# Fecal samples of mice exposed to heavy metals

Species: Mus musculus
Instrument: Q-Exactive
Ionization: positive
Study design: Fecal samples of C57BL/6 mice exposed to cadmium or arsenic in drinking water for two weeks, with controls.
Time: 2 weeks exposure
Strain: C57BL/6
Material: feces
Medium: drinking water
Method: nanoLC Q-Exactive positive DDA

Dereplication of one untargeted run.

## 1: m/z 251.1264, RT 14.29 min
strong (>30%): 251.1263 [C12H20NaO4+ precursor]
medium (5-30%): 67.0553 [C5H7+] 81.0707 [C6H9+] 83.0864 [C6H11+] 93.0707 [C7H9+] 95.0863 [C7H11+] 99.0448 [C5H7O2+] 105.0706 [C8H9+] 107.0863 [C8H11+] 109.1019 [C8H13+] 111.0448 [C6H7O2+] 119.0861 [C9H11+] 121.1018 [C9H13+] 123.0810 [C8H11O+] 131.0860 [C10H11+] 133.1018 [C10H13+] 135.1173 [C10H15+] 145.1017 [C11H13+] 147.1173 [C11H15+] 149.0967 [C10H13O+] 151.0759 [C9H11O2+] 159.1174 [C12H15+ (loss of H5NaO4)] 173.0970 [C12H13O+ (loss of H7NaO3)] 175.1489 177.0919 [C11H13O2+ (loss of CH7NaO2)] 187.1126 187.1488 191.1074 [C12H15O2+ (loss of H5NaO2)] 205.1230 205.1595 215.1079 215.1435 233.1183 233.1542
weak (<5%): 173.1331 191.1438
-> Ion C12H20NaO4+, likely [M+Na]+ of C12H20O4; structure open. Confidence 0.91.

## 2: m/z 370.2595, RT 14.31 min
strong (>30%): 334.2388 [C20H32NO3+ (loss of 2 H2O)] 352.2494 [C20H34NO4+ (loss of H2O)]
medium (5-30%): 73.0478 91.0584 285.0106 324.2545 [C19H34NO3+ (loss of CH2O2)]
weak (<5%): 306.2437 316.2285 335.2415
-> The ion is C20H36NO5+. Confidence 0.98.

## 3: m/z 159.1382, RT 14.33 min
strong (>30%): 71.0865 [C5H11+ (loss of C4H8O2)] 99.0812 [C6H11O+ (loss of C3H8O)] 141.1279 [C9H17O+ (loss of H2O)]
medium (5-30%): 67.0552 [C5H7+ (loss of C4H12O2)] 71.0501 [C4H7O+ (loss of C5H12O)] 81.0707 [C6H9+ (loss of C3H10O2)] 89.0605 95.0863 [C7H11+ (loss of C2H8O2)] 113.0603 113.9643 131.0863
weak (<5%): 55.0553 57.0346 [C3H5O+] 57.0709 69.0709 85.0656 95.0498 99.0449 103.0760 117.0704 123.1178 141.0915
-> Ion C9H19O2+, likely [M+H]+ of C9H18O2; structure open. Confidence 0.99.
Structure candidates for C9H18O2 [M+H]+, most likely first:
1-hydroxynonan-4-one, CCCCCC(=O)CCCO 0.18
1-hydroxy-7-methyloctan-4-one, CC(C)CCC(=O)CCCO 0.04
not listed 0.78

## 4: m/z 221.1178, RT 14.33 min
strong (>30%): 57.0709 [C4H9+] 165.0917 [C10H13O2+ (loss of C3H4O)]
medium (5-30%): 81.0707 [C6H9+] 93.0707 [C7H9+] 95.0863 [C7H11+] 105.0705 [C8H9+] 107.0862 [C8H11+] 109.1019 [C8H13+] 111.0811 [C7H11O+] 119.0862 [C9H11+] 121.0655 [C8H9O+] 121.1018 [C9H13+] 123.0810 [C8H11O+ (loss of C5H6O2)] 133.1017 [C10H13+ (loss of C3H4O3)] 137.0604 [C8H9O2+ (loss of C5H8O)] 137.0966 [C9H13O+ (loss of C4H4O2)] 147.0809 [C10H11O+ (loss of C3H6O2)] 147.1174 [C11H15+ (loss of C2H2O3)] 151.0759 [C9H11O2+ (loss of C4H6O)] 153.0915 [C9H13O2+ (loss of C4H4O)] 157.1019 [C12H13+ (loss of CH2O2 + H2O)] 161.0967 [C11H13O+ (loss of C2H4O2)] 161.1331 175.1126 [C12H15O+ (loss of CH2O2)] 175.1488 179.1074 [C11H15O2+ (loss of C2H2O)] 185.1333 193.1596 203.1078 [C13H15O2+ (loss of H2O)] 203.1439 221.1183 [C13H17O3+ precursor]
weak (<5%): 109.0655 135.0809 [C9H11O+ (loss of C4H6O2)] 159.1175 [C12H15+ (loss of CH2O3)] 163.1126 193.1236 [C12H17O2+ (loss of CO)]
-> The ion is C13H17O3+. Confidence 0.96.

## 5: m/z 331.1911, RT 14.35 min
strong (>30%): 81.0707 [C6H9+] 83.0864 [C6H11+] 93.0707 [C7H9+] 95.0863 [C7H11+] 107.0863 [C8H11+] 109.1019 [C8H13+] 121.1018 [C9H13+] 135.1173 [C10H15+] 147.1174 [C11H15+] 149.1330 [C11H17+] 239.1804 [C18H23+ (loss of C2H4O4)] 253.0868 257.1909 [C18H25O+ (loss of C2H2O3)] 277.2173 285.1861 [C19H25O2+ (loss of CH2O2)]
medium (5-30%): 67.0552 [C5H7+] 69.0709 [C5H9+] 79.0551 [C6H7+] 91.0550 [C7H7+] 97.0656 [C6H9O+] 105.0706 [C8H9+] 111.0812 [C7H11O+] 115.0761 [C6H11O2+] 119.0861 [C9H11+] 123.1175 [C9H15+] 133.1017 [C10H13+] 139.1122 [C9H15O+] 145.1017 [C11H13+] 159.1174 [C12H15+] 161.1330 [C12H17+] 173.1329 [C13H17+] 195.1387 [C12H19O2+] 241.1961 [C18H25+ (loss of C2H2O4)] 259.2064 [C18H27O+ (loss of C2O3)] 271.0973 287.0827
-> The ion is C20H27O4+. Confidence 0.99.

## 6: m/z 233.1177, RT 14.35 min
strong (>30%): 191.0712 [C11H11O3+ (loss of C3H6)] 233.1180 [C14H17O3+ precursor]
medium (5-30%): 81.0707 [C6H9+] 93.0707 [C7H9+] 95.0863 [C7H11+] 105.0706 [C8H9+] 107.0863 [C8H11+] 109.1019 [C8H13+] 111.0447 [C6H7O2+] 119.0862 [C9H11+] 121.1018 [C9H13+] 133.1018 [C10H13+] 145.1017 [C11H13+ (loss of C3H4O3)] 159.1174 [C12H15+ (loss of C2H2O3)] 173.0968 [C12H13O+ (loss of C2H4O2)] 177.0918 [C11H13O2+ (loss of C3H4O)] 187.1125 [C13H15O+ (loss of CH2O2)] 187.1488 215.1085 [C14H15O2+ (loss of H2O)] 215.1439
weak (<5%): 79.0553 [C6H7+] 91.0550 [C7H7+] 121.0657 [C8H9O+] 123.0810 [C8H11O+] 131.0860 [C10H11+] 135.0811 [C9H11O+ (loss of C5H6O2)] 135.1171 [C10H15+ (loss of C4H2O3)] 147.0809 [C10H11O+ (loss of C4H6O2)] 147.1170 [C11H15+ (loss of C3H2O3)] 159.0810 [C11H11O+ (loss of C3H6O2)] 173.1330 191.1073 [C12H15O2+ (loss of C2H2O)] 197.1339 205.0865 [C12H13O3+ (loss of C2H4)] 205.1597 215.1804
-> The ion is C14H17O3+. Confidence 1.00.

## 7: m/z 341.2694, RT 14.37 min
strong (>30%): 69.0708 [C5H9+] 81.0707 [C6H9+] 83.0864 [C6H11+] 93.0706 [C7H9+] 95.0863 [C7H11+] 97.0656 [C6H9O+] 97.1020 [C7H13+] 107.0862 [C8H11+] 109.0655 [C7H9O+] 109.1019 [C8H13+] 111.0447 [C6H7O2+] 121.1018 [C9H13+] 123.0810 [C8H11O+] 123.1175 [C9H15+] 125.0603 [C7H9O2+] 135.1173 [C10H15+] 139.0759 [C8H11O2+] 149.0967 [C10H13O+] 149.1330 [C11H17+] 217.1958 235.2064 [C16H27O+] 259.1702 277.1808 287.1653 305.1764 305.2484 [C20H33O2+ (loss of 2 H2O)] 323.1860 323.2594 [C20H35O3+ (loss of H2O)]
medium (5-30%): 111.0811 [C7H11O+] 119.0862 [C9H11+] 125.0966 [C8H13O+] 133.1018 [C10H13+] 151.0760 [C9H11O2+] 151.1123 [C10H15O+] 161.1331 [C12H17+] 179.0711
-> The ion is C20H37O4+. Confidence 1.00.

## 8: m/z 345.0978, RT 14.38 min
strong (>30%): 165.0552 [C9H9O3+] 223.0760 [C15H11O2+] 225.0916 [C15H13O2+] 235.0760 [C16H11O2+] 239.0710 [C15H11O3+] 253.0867 [C16H13O3+ (loss of C2H4O4)] 263.0711 [C17H11O3+ (loss of CH6O4)] 267.0660 [C16H11O4+ (loss of C2H6O3)] 281.0818 [C17H13O4+ (loss of CH2O2 + H2O)] 291.0660 [C18H11O4+ (loss of 3 H2O)] 309.0768 [C18H13O5+ (loss of 2 H2O)] 327.0873 [C18H15O6+ (loss of H2O)]
medium (5-30%): 91.0550 [C7H7+] 95.0862 [C7H11+] 97.0655 [C6H9O+] 105.0342 [C7H5O+] 109.1018 145.0289 [C9H5O2+] 191.0346 [C10H7O4+] 205.0502 [C11H9O4+] 207.0812 [C15H11O+] 209.0452 [C10H9O5+] 237.0917 [C16H13O2+] 249.0556 [C16H9O3+ (loss of C2H8O4)] 254.0942 [C16H14O3+•] 265.0869 [C17H13O3+ (loss of CH4O4)] 283.0974 [C17H15O4+ (loss of CH2O3)] 291.1967
weak (<5%): 81.0707 [C6H9+] 89.0605 99.0812 115.0758 [C6H11O2+] 121.1018 125.0967 273.1859 280.0745
-> The ion is C18H17O7+. Confidence 1.00.

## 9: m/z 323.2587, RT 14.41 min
strong (>30%): 69.0708 [C5H9+] 81.0707 [C6H9+] 95.0863 [C7H11+] 109.0655 [C7H9O+] 109.1018 [C8H13+] 121.1017 [C9H13+] 123.1174 [C9H15+] 217.1956 [C16H25+] 305.2479 [C20H33O2+ (loss of H2O)] 323.2592 [C20H35O3+ precursor]
medium (5-30%): 60.0567 83.0864 [C6H11+] 85.0656 [C5H9O+] 93.0706 [C7H9+] 95.0498 [C6H7O+] 97.1018 [C7H13+] 107.0862 [C8H11+] 111.0448 [C6H7O2+] 111.0811 [C7H11O+] 119.0861 [C9H11+] 123.0810 [C8H11O+] 125.0603 [C7H9O2+] 125.0967 [C8H13O+] 127.0758 [C7H11O2+] 133.1015 [C10H13+] 135.1172 [C10H15+] 147.1172 [C11H15+] 149.0966 [C10H13O+] 149.1329 [C11H17+] 151.0760 [C9H11O2+] 161.1330 [C12H17+] 179.1071 [C11H15O2+] 235.2061 [C16H27O+ (loss of C4H8O2)] 277.1808 287.1651 305.1760
-> The ion is C20H35O3+. Confidence 1.00. Co-elutes with 7, which gives this ion as a fragment: possibly formed in the source.

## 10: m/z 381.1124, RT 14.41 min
strong (>30%): 236.0381 [C11H10NO3S+] 307.1120 [C15H19N2O3S+ (loss of C2H2O3)] 335.1068 [C16H19N2O4S+ (loss of CH2O2)]
medium (5-30%): 72.0817 [C4H10N+] 190.0326 [C10H8NOS+] 267.0443 [C11H11N2O4S+] 268.0282 [C11H10NO5S+] 279.0446 [C12H11N2O4S+] 317.0969 [C16H17N2O3S+ (loss of CH2O2 + H2O)]
weak (<5%): 69.0708 250.0542 280.1012 282.0441 290.0854 [C15H16NO3S+ (loss of C2H5NO3)] 292.1011 381.1128 [C17H21N2O6S+ precursor]
-> Ion formula probably C17H21N2O6S+. Class: Carboxylic acids and derivatives. Confidence 0.86.

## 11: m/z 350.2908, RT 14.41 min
strong (>30%): 81.0707 [C6H9+] 95.0863 [C7H11+] 109.1019 [C8H13+] 261.2223 [C18H29O+ (loss of H11NO4)] 279.2329 [C18H31O2+ (loss of H9NO3)]
medium (5-30%): 67.0552 [C5H7+] 69.0708 [C5H9+] 83.0864 [C6H11+] 85.0656 [C5H9O+] 93.0707 [C7H9+] 97.1020 [C7H13+] 107.0862 [C8H11+] 119.0862 [C9H11+] 121.1018 [C9H13+] 123.1174 [C9H15+] 133.1017 [C10H13+] 135.1174 [C10H15+] 137.1330 [C10H17+] 145.1016 [C11H13+] 147.1174 [C11H15+] 149.1331 [C11H17+] 151.1485 [C11H19+] 159.1174 [C12H15+] 161.1330 [C12H17+] 165.1280 [C11H17O+] 173.1331 [C13H17+] 179.1441 [C12H19O+] 187.1487 [C14H19+] 243.2115 297.2435 [C18H33O3+ (loss of 2 H2O + NH3)]
weak (<5%): 105.0704 [C8H9+] 131.0862 [C10H11+] 151.1123 [C10H15O+] 209.1544 223.1699 287.2019
-> Ion C18H40NO5+, likely [M+NH4]+ of C18H36O5; structure open. Class: Fatty Acyls. Confidence 0.95.
Structure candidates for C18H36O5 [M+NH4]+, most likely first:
Isophloionolic acid, O=C(O)CCCCCCCC(O)C(O)CCCCCCCCO 0.19
not listed 0.81

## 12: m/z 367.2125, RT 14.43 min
strong (>30%): 81.0707 [C6H9+] 93.0706 [C7H9+] 95.0863 [C7H11+] 107.0863 [C8H11+] 121.1019 [C9H13+] 123.0810 [C8H11O+] 127.0760 [C7H11O2+] 133.1017 [C10H13+] 135.1172 [C10H15+] 139.0758 [C8H11O2+] 151.0760 [C9H11O2+] 159.1173 [C12H15+] 167.0708 [C9H11O3+] 175.1129 [C12H15O+] 177.1280 [C12H17O+] 189.0917 [C12H13O2+] 217.1228 [C14H17O2+] 285.1859 [C19H25O2+ (loss of CH6O4)] 303.1963 [C19H27O3+ (loss of CH2O2 + H2O)] 313.1810 [C20H25O3+ (loss of 3 H2O)] 331.1906 [C20H27O4+ (loss of 2 H2O)]
medium (5-30%): 99.0447 [C5H7O2+] 109.0655 [C7H9O+] 109.1019 [C8H13+] 119.0861 [C9H11+] 135.0811 [C9H11O+] 145.1015 [C11H13+] 147.1174 [C11H15+] 149.0966 [C10H13O+] 163.1124 [C11H15O+] 165.0913 [C10H13O2+] 189.1283 [C13H17O+] 191.1073 [C12H15O2+] 205.1232 [C13H17O2+] 225.1608 295.1702 [C20H23O2+ (loss of H8O4)]
-> The ion is C20H31O6+. Confidence 0.99.

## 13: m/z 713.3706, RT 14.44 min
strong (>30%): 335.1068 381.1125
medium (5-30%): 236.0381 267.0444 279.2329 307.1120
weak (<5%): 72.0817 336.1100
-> Unknown.

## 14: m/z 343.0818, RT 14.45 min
strong (>30%): 211.0761 [C14H11O2+] 239.0709 [C15H11O3+] 265.0504 [C16H9O4+ (loss of C2H6O3)] 283.0609 [C16H11O5+ (loss of C2H4O2)] 307.0611 [C18H11O5+ (loss of 2 H2O)]
medium (5-30%): 105.0342 [C7H5O+] 133.0289 [C8H5O2+] 165.0551 [C9H9O3+] 223.0759 [C15H11O2+] 225.0918 [C15H13O2+] 237.0553 [C15H9O3+] 251.0710 [C16H11O3+ (loss of C2H4O4)] 253.0867 [C16H13O3+ (loss of C2H2O4)] 269.0817 [C16H13O4+ (loss of C2H2O3)] 271.0973 [C16H15O4+ (loss of C2O3)] 279.0661 [C17H11O4+ (loss of CH2O2 + H2O)] 281.0818 [C17H13O4+ (loss of CH2O3)] 289.1809 297.0769 [C17H13O5+ (loss of CH2O2)] 325.0722 [C18H13O6+ (loss of H2O)]
weak (<5%): 81.0707 95.0862 97.0655 109.1017 123.0810 207.0815 [C15H11O+] 221.0606 [C15H9O2+] 235.0760 255.0657 [C15H11O4+ (loss of C3H4O3)] 324.2621
-> Ion C18H15O7+, likely [M+H]+ of C18H14O7; structure open. Confidence 0.94.

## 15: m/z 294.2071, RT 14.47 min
strong (>30%): 81.0707 [C6H9+] 95.0863 [C7H11+] 107.0863 [C8H11+] 121.1018 [C9H13+] 159.1174 [C12H15+] 163.1124 [C11H15O+] 177.1645 [C13H21+] 201.1646 [C15H21+ (loss of C2H7NO3)] 219.1750 [C15H23O+ (loss of C2H5NO2)]
medium (5-30%): 67.0552 [C5H7+] 69.0709 [C5H9+] 76.0402 [C2H6NO2+] 83.0864 [C6H11+] 93.0706 [C7H9+] 97.1019 [C7H13+] 99.0812 [C6H11O+] 105.0703 [C8H9+] 109.1019 [C8H13+] 119.0861 [C9H11+] 123.0812 [C8H11O+] 123.1175 [C9H15+] 125.0967 [C8H13O+] 133.1018 [C10H13+] 135.1174 [C10H15+] 137.1329 [C10H17+] 145.1017 [C11H13+] 147.1173 [C11H15+] 149.0967 [C10H13O+] 151.1120 [C10H15O+] 161.1332 [C12H17+] 177.1286 [C12H17O+] 191.1799 [C14H23+] 212.0054 231.1387 [C15H19O2+ (loss of C2H9NO)] 259.1337 294.2100 [C17H28NO3+ precursor]
-> The ion is C17H28NO3+. Confidence 0.99.

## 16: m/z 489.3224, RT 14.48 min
strong (>30%): 81.0708 [C6H9+] 95.0863 [C7H11+] 107.0862 [C8H11+] 109.1019 [C8H13+] 111.0811 [C7H11O+] 119.0861 [C9H11+] 121.1018 [C9H13+] 131.0860 [C10H11+] 133.1018 [C10H13+] 135.1174 [C10H15+] 145.1017 [C11H13+] 147.1174 [C11H15+] 149.1331 [C11H17+] 157.1018 [C12H13+] 159.1175 [C12H15+] 161.1330 [C12H17+] 171.1173 [C13H15+] 173.1331 [C13H17+] 175.1489 [C13H19+] 183.1173 [C14H15+] 185.1331 [C14H17+] 187.1489 [C14H19+] 189.1283 [C13H17O+] 191.1439 [C13H19O+] 197.1334 [C15H17+] 199.1488 [C15H19+] 201.1646 [C15H21+] 203.1440 [C14H19O+] 215.1438 [C15H19O+] 261.1491 [C16H21O3+] 301.1808 [C19H25O3+]
medium (5-30%): 93.0706 [C7H9+] 105.0705 [C8H9+] 193.1598 [C13H21O+] 217.1595 [C15H21O+] 245.1543 [C16H21O2+]
-> The ion is C29H45O6+. Confidence 0.96.
Structure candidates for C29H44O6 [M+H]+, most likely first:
CC1(C)CCC2(C(=O)O)CCC3=C(CCC4C3(C)CCC3C4(C)CC(O)C(O)C3(C)C(=O)O)C2C1 0.11
not listed 0.89

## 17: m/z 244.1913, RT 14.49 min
strong (>30%): 180.1754 [C12H22N+ (loss of CH2O2 + H2O)] 226.1808 [C13H24NO2+ (loss of H2O)]
medium (5-30%): 81.0708 [C6H9+] 83.0863 [C6H11+] 95.0863 [C7H11+] 97.1019 [C7H13+] 107.0861 [C8H11+] 121.1018 [C9H13+] 163.1487 [C12H19+ (loss of CH7NO3)] 173.1331 [C13H17+ (loss of H9NO3)] 181.1595 [C12H21O+ (loss of CH5NO2)] 198.1861 [C12H24NO+ (loss of CH2O2)] 208.1702 [C13H22NO+ (loss of 2 H2O)]
weak (<5%): 67.0552 69.0708 85.0656 93.0706 97.0656 109.1019 111.0812 124.1128 227.1842
-> Ion C13H26NO3+, likely [M+H]+ of C13H25NO3; structure open. Class: Fatty Acyls. Confidence 0.98.
Structure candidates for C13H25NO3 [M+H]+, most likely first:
13-amino-13-oxotridecanoic acid, NC(=O)CCCCCCCCCCCC(=O)O (in silico) 0.21
not listed 0.79

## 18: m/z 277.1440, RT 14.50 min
strong (>30%): 231.1387 [C15H19O2+ (loss of CH2O2)] 241.1231 [C16H17O2+ (loss of 2 H2O)] 259.1340 [C16H19O3+ (loss of H2O)]
medium (5-30%): 67.0552 [C5H7+] 79.0550 [C6H7+] 81.0708 [C6H9+] 83.0863 [C6H11+] 93.0706 [C7H9+] 95.0863 [C7H11+] 97.0656 [C6H9O+] 107.0862 [C8H11+] 109.1021 [C8H13+] 119.0860 [C9H11+] 121.1018 [C9H13+] 123.0811 [C8H11O+] 133.1019 [C10H13+] 135.1174 [C10H15+] 139.0760 [C8H11O2+] 147.1174 [C11H15+] 149.0966 [C10H13O+] 149.1331 [C11H17+] 151.0760 [C9H11O2+] 165.0916 [C10H13O2+] 171.1172 [C13H15+] 185.1334 [C14H17+ (loss of C2H4O4)] 189.0917 [C12H13O2+ (loss of C4H8O2)] 189.1278 [C13H17O+ (loss of C3H4O3)] 203.1072 [C13H15O2+ (loss of C3H6O2)] 203.1438 [C14H19O+ (loss of C2H2O3)] 213.1280 [C15H17O+ (loss of CH2O2 + H2O)] 215.1074 [C14H15O2+ (loss of C2H6O2)] 217.1231 [C14H17O2+ (loss of C2H4O2)] 259.2067 277.1442 [C16H21O4+ precursor]
weak (<5%): 69.0708 [C5H9+] 175.1129 [C12H15O+]
-> The ion is C16H21O4+. Confidence 0.99.
Structure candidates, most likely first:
CC1=C(C)C(=O)C(CCC2(C)CCC(=O)O2)=C(C)C1=O as [M+H]+ 0.11
CC(=CCC1=C(C)C(=O)C(C)=C(C)C1=O)CCC(=O)O as [M+H]+ 0.07
Tocopheronic acid, CC1=C(C)C(=O)C(CCC(C)(O)CCC(=O)O)=C(C)C1=O as [M+H-H2O]+ 0.06
not listed 0.76
